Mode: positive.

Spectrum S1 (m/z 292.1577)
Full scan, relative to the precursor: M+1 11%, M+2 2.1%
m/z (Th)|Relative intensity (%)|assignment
58.0863|8|
69.0699|20|C5H9+
95.0855|11|C7H11+ (C6H15NO4S lost)
97.0648|16|C6H9O+ (C7H17NO3S lost)
101.0596|12|C5H9O2+ (C8H17NO2S lost)
105.0006|10|C3H5O2S+ (C10H21NO2 lost)
107.0854|15|C8H11+ (C5H15NO4S lost)
108.0622|10|
127.1136|10|
135.1168|44|C10H15+ (C3H11NO4S lost)
143.0888|20|C8H15S+ (C5H11NO4 lost)
153.1273|100|C10H17O+ (C3H9NO3S lost)
166.0868|9|
171.1380|28|C10H19O2+ (C3H7NO2S lost)
202.0777|27|
236.2686|9|
275.0075|9|
275.1313|72|C13H23O4S+ (NH3 lost)
292.1575|23|C13H26NO4S+ precursor
Interpretation: Composition C13H26NO4S+; not identified further. Estimated probability 0.99. It comes off at 14.6 min. Energy setting: 25.

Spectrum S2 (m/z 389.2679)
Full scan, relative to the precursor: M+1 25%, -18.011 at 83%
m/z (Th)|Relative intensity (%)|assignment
121.1012|4|
145.1012|5|C11H13+
157.1012|7|C12H13+
159.1169|8|C12H15+
171.1169|4|
197.1325|7|C15H17+ (C9H20O4 lost)
211.1481|9|C16H19+ (C8H18O4 lost)
225.1637|5|C17H21+ (C7H16O4 lost)
229.1586|4|
235.1481|4|
243.1379|4|C16H19O2+ (C8H18O2 lost)
245.1537|5|C16H21O2+ (C8H16O2 lost)
271.1691|6|C18H23O2+ (C6H14O2 lost)
299.2003|5|C20H27O2+ (C4H10O2 lost)
317.2262|9|C24H29+ (H8O4 lost)
335.2368|25|C24H31O+ (3 H2O lost)
336.2402|4|
353.2472|100|C24H33O2+ (2 H2O lost)
354.2506|19|
371.2578|85|C24H35O3+ (H2O lost)
372.2611|15|
389.2684|21|C24H37O4+ precursor
Interpretation: Composition C24H37O4+; not identified further. Likely class: Steroids and steroid derivatives. Estimated probability 1.00. It comes off at 14.8 min. Energy setting: 25.

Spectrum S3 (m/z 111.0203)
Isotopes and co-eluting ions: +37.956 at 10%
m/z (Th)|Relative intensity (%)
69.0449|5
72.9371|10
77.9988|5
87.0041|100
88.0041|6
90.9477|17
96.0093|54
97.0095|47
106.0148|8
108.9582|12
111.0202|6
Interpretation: Unassigned. It comes off at 14.7 min. Energy setting: 25.

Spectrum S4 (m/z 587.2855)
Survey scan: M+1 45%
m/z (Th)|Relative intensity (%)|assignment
202.0777|3|
297.1232|4|C17H17N2O3+
299.1388|3|C17H19N2O3+
331.1675|3|
344.1756|4|C22H22N3O+
346.1914|9|C22H24N3O+
348.2070|3|
390.1814|12|C23H24N3O3+ (C10H15NO3 lost)
391.1844|3|
403.1885|3|
404.1966|8|C24H26N3O3+ (C9H13NO3 lost)
419.2204|9|
421.2365|2|
445.2019|2|
462.2025|68|C26H28N3O5+ (C7H11NO lost)
463.2088|47|C26H29N3O5+•
464.2169|28|C26H30N3O5+ (C7H9NO lost)
465.2242|11|C26H31N3O5+•
587.2862|100|C33H39N4O6+ precursor
Interpretation: C33H39N4O6+; most likely C33H38N4O6 as [M+H]+. No structure assigned. Likely class: Tetrapyrroles and derivatives. Estimated probability 0.95. It comes off at 14.9 min. Energy setting: 25.
Structure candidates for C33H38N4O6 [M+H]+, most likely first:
- C=CC1=C(C)C(Cc2[nH]c(C=c3[nH]c(=CC4=NC(=O)C(C)C4=CC)c(C)c3CCC(=O)O)c(CCC(=O)O)c2C)NC1=O (30%)
- none of these (70%)

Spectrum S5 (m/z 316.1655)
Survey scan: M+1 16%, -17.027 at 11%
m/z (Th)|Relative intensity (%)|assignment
70.8830|9|
86.0965|39|C5H12N+
132.0807|100|C9H10N+ (C8H12N2O3 lost)
133.8557|8|
143.0685|8|
155.0604|15|C10H7N2+ (C7H15NO3 lost)
157.0972|35|C7H13N2O2+ (C10H9NO lost)
158.0846|10|C10H10N2+•
159.0915|20|C10H11N2+ (C7H11NO3 lost)
185.0920|49|C8H13N2O3+ (C9H9N lost)
202.0777|26|
227.1544|26|C15H19N2+ (C2H3NO3 lost)
229.1336|11|C14H17N2O+ (C3H5NO2 lost)
241.1738|8|
270.1601|12|C16H20N3O+ (CH2O2 lost)
271.1447|28|C16H19N2O2+ (CH3NO lost)
272.1755|34|C16H22N3O+ (CO2 lost)
281.0899|9|
289.1548|10|C16H21N2O3+ (HCN lost)
299.1402|10|
Interpretation: Best ion formula, uncertain: C17H22N3O3+. Estimated probability 0.77. It comes off at 14.5 min. Energy setting: 25.

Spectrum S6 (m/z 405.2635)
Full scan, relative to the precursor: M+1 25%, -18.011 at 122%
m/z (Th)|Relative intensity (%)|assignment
85.0285|10|
109.1013|10|
149.0233|15|
159.1174|11|
162.1126|13|
180.1021|11|
202.0777|24|
209.1331|9|
223.1477|15|
243.1382|10|C16H19O2+ (C8H18O3 lost)
284.7801|9|
305.2271|14|C23H29+ (CH8O5 lost)
323.2374|20|C23H31O+ (CH6O4 lost)
333.2214|22|C24H29O+ (H8O4 lost)
341.2475|11|C23H33O2+ (CH2O2 + H2O lost)
351.2323|100|C24H31O2+ (3 H2O lost)
352.2358|19|
369.2430|82|C24H33O3+ (2 H2O lost)
370.2457|13|
387.2531|45|C24H35O4+ (H2O lost)
388.2568|9|
405.2646|18|C24H37O5+ precursor
Interpretation: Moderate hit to 3a-7,12-diketo-cholanic-acid, CC(CCC(=O)O)C1CCC2C3C(=O)CC4CC(O)CCC4(C)C3CC(=O)C12C; C24H36O5 as [M+H]+. The formula is firmer than the structure. The isomer CC(CCC(=O)O)C1CCC2C3C(=O)C(=O)C4CC(O)CCC4(C)C3CCC12C fits about as well. It comes off at 14.9 min. Energy setting: 25.

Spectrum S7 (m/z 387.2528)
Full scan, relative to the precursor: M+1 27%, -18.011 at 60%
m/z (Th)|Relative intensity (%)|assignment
81.0699|6|C6H9+
101.0596|15|C5H9O2+
111.0440|25|C6H7O2+
129.0547|44|C6H9O3+
147.0651|39|C6H11O4+
162.1123|8|
195.1170|8|C15H15+ (C9H20O4 lost)
202.0777|12|
209.1324|10|C16H17+ (C8H18O4 lost)
223.1483|8|C17H19+ (C7H16O4 lost)
259.1912|8|C14H27O4+ (C10H8 lost)
299.1390|6|
301.2163|7|C20H29O2+ (C4H6O2 lost)
333.2221|34|C24H29O+ (3 H2O lost)
334.2237|8|
341.2481|8|C23H33O2+ (CH2O2 lost)
351.2321|77|C24H31O2+ (2 H2O lost)
352.2359|11|
369.2430|90|C24H33O3+ (H2O lost)
370.2465|16|
371.2283|7|
387.2537|100|C24H35O4+ precursor
Interpretation: Composition C24H35O4+; not identified further. Likely class: Steroids and steroid derivatives. Estimated probability 0.96. It comes off at 14.6 min. Energy setting: 25.

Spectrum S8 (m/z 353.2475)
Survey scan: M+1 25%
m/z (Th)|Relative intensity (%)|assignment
143.0855|3|C11H11+
145.1010|5|C11H13+
157.1012|15|C12H13+ (C12H20O2 lost)
159.1169|7|C12H15+ (C12H18O2 lost)
171.1169|4|C13H15+ (C11H18O2 lost)
183.1168|3|C14H15+ (C10H18O2 lost)
185.1324|3|C14H17+ (C10H16O2 lost)
197.1325|6|C15H17+ (C9H16O2 lost)
199.1480|2|C15H19+ (C9H14O2 lost)
209.1327|2|C16H17+ (C8H16O2 lost)
211.1481|7|C16H19+ (C8H14O2 lost)
225.1636|5|C17H21+ (C7H12O2 lost)
235.1481|5|C18H19+ (C6H14O2 lost)
243.1379|3|C16H19O2+ (C8H14 lost)
245.1536|5|C16H21O2+ (C8H12 lost)
252.1873|3|C19H24+•
253.1587|4|C18H21O+ (C6H12O lost)
271.1691|9|C18H23O2+ (C6H10 lost)
297.1846|3|C20H25O2+ (C4H8 lost)
317.2259|6|C24H29+ (2 H2O lost)
335.2366|10|C24H31O+ (H2O lost)
353.2472|100|C24H33O2+ precursor
Interpretation: Composition C24H33O2+; not identified further. Likely class: Steroids and steroid derivatives. Possibly formed in the source. Estimated probability 0.99. Co-elutes with S2, which gives this ion as a fragment: possibly formed in the source. It comes off at 14.8 min. Energy setting: 25.

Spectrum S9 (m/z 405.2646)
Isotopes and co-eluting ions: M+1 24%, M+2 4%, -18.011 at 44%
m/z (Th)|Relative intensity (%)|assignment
162.1126|14|
180.1017|7|
197.1322|7|C15H17+
202.0777|7|
209.1324|7|C16H17+ (C8H20O5 lost)
215.1426|6|C15H19O+ (C9H18O4 lost)
223.1484|10|
241.1589|7|C17H21O+ (C7H16O4 lost)
247.1690|6|C16H23O2+ (C8H14O3 lost)
261.1483|6|C16H21O3+ (C8H16O2 lost)
315.2106|21|C24H27+ (H10O5 lost)
323.2357|8|C23H31O+ (CH6O4 lost)
333.2211|56|C24H29O+ (H8O4 lost)
334.2250|10|
341.2475|8|C23H33O2+ (CH2O2 + H2O lost)
351.2318|100|C24H31O2+ (3 H2O lost)
352.2349|15|
369.2422|79|C24H33O3+ (2 H2O lost)
370.2454|12|
387.2528|62|C24H35O4+ (H2O lost)
388.2556|10|
405.2635|39|C24H37O5+ precursor
Interpretation: C24H37O5+; most likely C24H36O5 as [M+H]+. No structure assigned. Likely class: Steroids and steroid derivatives. Estimated probability 0.81. It comes off at 14.6 min. Energy setting: 25.
Structure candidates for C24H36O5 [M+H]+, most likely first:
- 12alpha-hydroxy-3,7-diketocholanic acid, CC(CCC(=O)O)C1CCC2C3C(=O)CC4CC(=O)CCC4(C)C3CC(O)C12C (15%)
- 3alpha,12alpha-Dihydroxy-6-oxo-5beta-chol-7-en-24-oic Acid, CC(CCC(=O)O)C1CCC2C3=CC(=O)C4CC(O)CCC4(C)C3CC(O)C21C (9%)
- 6,7-diketolithocholic acid, CC(CCC(=O)O)C1CCC2C3C(=O)C(=O)C4CC(O)CCC4(C)C3CCC12C (4%)
- 3alpha-Hydroxy-1,7-dioxo-5beta-cholan-24-oic Acid, CC(CCC(=O)O)C1CCC2C3C(=O)CC4CC(O)CC(=O)C4(C)C3CCC12C (4%)
- 2beta,3beta-Dihydroxy-6-oxo-5alpha-chol-7-en-24-oic acid, CC(CCC(=O)O)C1CCC2C3=CC(=O)C4CC(O)C(O)CC4(C)C3CCC21C (3%)
- none of these (65%)

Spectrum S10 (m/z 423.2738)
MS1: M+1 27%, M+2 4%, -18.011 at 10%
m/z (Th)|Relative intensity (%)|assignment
145.1012|4|C11H13+
147.1168|5|C11H15+
159.1170|5|C12H15+
197.1326|4|C15H17+
211.1480|5|C16H19+
223.1484|4|C17H19+
243.1377|5|
305.2263|20|C23H29+ (CH10O6 lost)
323.2369|30|C23H31O+ (CH8O5 lost)
324.2399|5|
333.2213|18|C24H29O+ (H10O5 lost)
339.2319|4|C23H31O2+ (CH8O4 lost)
341.2474|11|C23H33O2+ (CH6O4 lost)
351.2318|100|C24H31O2+ (H8O4 lost)
352.2352|19|
369.2422|72|C24H33O3+ (3 H2O lost)
370.2457|15|
387.2527|38|C24H35O4+ (2 H2O lost)
388.2558|7|
405.2632|36|
406.2667|7|
423.2740|8|C24H39O6+ precursor
Interpretation: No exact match. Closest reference: 3alpha,6beta,7beta,12alpha-Tetrahydroxy-5beta-cholan-24-oic Acid, CC(CCC(=O)O)C1CCC2C3C(O)C(O)C4CC(O)CCC4(C)C3CC(O)C12C ([M+H]+ 425.2898), shifted by -2.0157 (-H2). Formula C24H38O6, [M+H]+. Reads as two fewer hydrogens (one more ring or double bond). The scaffold is a hypothesis. It comes off at 15.0 min. Energy setting: 25.

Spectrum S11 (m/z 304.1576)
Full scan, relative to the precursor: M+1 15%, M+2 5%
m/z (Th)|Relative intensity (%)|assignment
67.0543|8|C5H7+
81.0698|15|C6H9+
91.0544|9|C7H7+
105.0699|9|C8H9+ (C6H17NO4S lost)
107.0855|19|C8H11+ (C6H15NO4S lost)
109.1011|51|C8H13+ (C6H13NO4S lost)
122.0269|62|C3H8NO2S+ (C11H18O2 lost)
123.1167|19|C9H15+ (C5H11NO4S lost)
124.0756|13|C7H10NO+ (C7H16O3S lost)
133.1011|75|C10H13+ (C4H13NO4S lost)
150.9402|7|
151.1116|100|C10H15O+ (C4H11NO3S lost)
180.1017|71|C10H14NO2+ (C4H12O2S lost)
181.1051|17|
183.1378|43|C11H19O2+ (C3H7NO2S lost)
194.9404|10|
202.0777|15|
212.9512|9|
217.9565|8|
258.1125|30|
285.1232|12|
304.1577|28|C14H26NO4S+ precursor
Interpretation: C14H26NO4S+; most likely C14H25NO4S as [M+H]+. No structure assigned. Likely class: Carboxylic acids and derivatives. Estimated probability 0.94. It comes off at 14.6 min. Energy setting: 25.

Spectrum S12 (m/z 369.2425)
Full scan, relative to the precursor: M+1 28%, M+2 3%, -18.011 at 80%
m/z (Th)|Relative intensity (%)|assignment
85.0284|6|C4H5O2+
101.0598|8|C5H9O2+
124.0758|5|
129.0546|7|C6H9O3+
150.9311|6|
150.9371|8|
167.8261|5|
202.0777|14|
209.1326|5|C16H17+ (C8H16O3 lost)
223.1481|13|C17H19+ (C7H14O3 lost)
235.9940|5|
250.1710|9|
253.1584|6|C18H21O+ (C6H12O2 lost)
261.1628|8|
273.1634|5|C21H21+ (C3H12O3 lost)
285.1853|10|C19H25O2+ (C5H8O lost)
315.2106|24|C24H27+ (3 H2O lost)
333.2217|55|C24H29O+ (2 H2O lost)
334.2249|11|
351.2324|100|C24H31O2+ (H2O lost)
352.2358|17|
369.2426|37|C24H33O3+ precursor
Interpretation: Composition C24H33O3+; not identified further. This ion alone may not settle the call. Estimated probability 0.92. Co-elutes with S7, which gives this ion as a fragment: possibly formed in the source. It comes off at 14.6 min. Energy setting: 25.

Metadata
Species: Homo sapiens
MS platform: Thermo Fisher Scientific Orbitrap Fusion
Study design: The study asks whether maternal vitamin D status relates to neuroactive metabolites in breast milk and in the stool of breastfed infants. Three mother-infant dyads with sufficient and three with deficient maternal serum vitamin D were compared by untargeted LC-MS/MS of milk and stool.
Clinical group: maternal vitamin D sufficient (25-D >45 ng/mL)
Extract: methanol
Material: infant stool
Sample metadata: sample source: Infant Stool MS Ionization; vitamin d status: High
Dataset: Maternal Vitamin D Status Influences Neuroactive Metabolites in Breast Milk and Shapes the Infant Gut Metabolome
